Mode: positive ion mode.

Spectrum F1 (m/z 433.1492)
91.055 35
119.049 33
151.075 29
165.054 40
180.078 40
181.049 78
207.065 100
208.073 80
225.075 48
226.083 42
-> Fragment formulas: 207.065 C11H11O4+, 181.049 C9H9O4+. C22H25O9+; most likely C22H24O9 as [M+H]+. No structure assigned. Likely class: Organooxygen compounds. Estimated probability 0.89. CE 27.5.
Ranked candidates for C22H24O9 [M+H]+: COc1cc(C(=O)C(CO)Oc2c(OC)cc(C=CC=O)cc2OC)cc(OC)c1O (in silico) (0.16) | COc1cc(C(C)=O)ccc1OC(CO)C(=O)c1cc(OC)c(OC(C)=O)c(OC)c1 (0.06) | none of these (0.78)

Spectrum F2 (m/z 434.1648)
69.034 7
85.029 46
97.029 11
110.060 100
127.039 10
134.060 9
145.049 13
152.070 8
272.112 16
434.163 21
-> Fragments: 272.112 C12H18NO6+, 110.060 C6H8NO+, 85.029 C4H5O2+. The ion is C18H28NO11+. Estimated probability 1.00. CE 27.5.

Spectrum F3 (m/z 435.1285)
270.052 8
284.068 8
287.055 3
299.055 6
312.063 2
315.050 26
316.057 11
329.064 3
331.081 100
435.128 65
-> Fragment formulas: 331.081 C17H15O7+, 315.050 C16H11O7+, 299.055 C16H11O6+. Ion formula probably C21H23O10+. Estimated probability 0.66. CE 27.5.

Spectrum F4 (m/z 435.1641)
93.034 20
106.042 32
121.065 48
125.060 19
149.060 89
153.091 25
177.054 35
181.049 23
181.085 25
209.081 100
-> Peaks explained: 209.081 C11H13O4+, 149.060 C9H9O2+. C22H27O9+; most likely C22H26O9 as [M+H]+. No structure assigned. Estimated probability 0.80. CE 27.5.

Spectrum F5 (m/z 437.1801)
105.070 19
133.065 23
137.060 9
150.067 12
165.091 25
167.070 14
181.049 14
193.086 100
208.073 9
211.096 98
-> C22H29O9+; most likely C22H28O9 as [M+H]+. No structure assigned. Estimated probability 0.86. CE 27.5.

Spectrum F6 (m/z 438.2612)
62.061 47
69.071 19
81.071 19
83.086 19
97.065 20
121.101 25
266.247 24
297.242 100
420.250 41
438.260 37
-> Fragments: 420.250 C20H39NO6P+, 297.242 C18H33O3+, 121.101 C9H13+, 62.061 C2H8NO+. Level 3: LPE 15:1 | C20H40NO7P | [M+H]+. The chain is known only by its carbons and double bonds. CE 27.5.

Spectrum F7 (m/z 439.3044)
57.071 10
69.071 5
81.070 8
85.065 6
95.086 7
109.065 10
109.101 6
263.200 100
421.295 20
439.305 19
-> Main product ions: 421.295 C25H41O5+, 263.200 C17H27O2+, 109.065 C7H9O+, 57.071 C4H9+. The ion is C25H43O6+. Estimated probability 0.96. CE 27.5.

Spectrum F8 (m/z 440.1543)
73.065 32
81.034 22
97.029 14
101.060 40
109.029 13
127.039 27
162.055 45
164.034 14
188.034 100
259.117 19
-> Ion formula probably C20H26NO10+. Estimated probability 0.74. CE 27.5.

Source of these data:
Study organism: Oryza sativa
Instrument: Q Exactive
Title: Reference metabolome of Oryza sativa, several tissues, redundant spectra removed
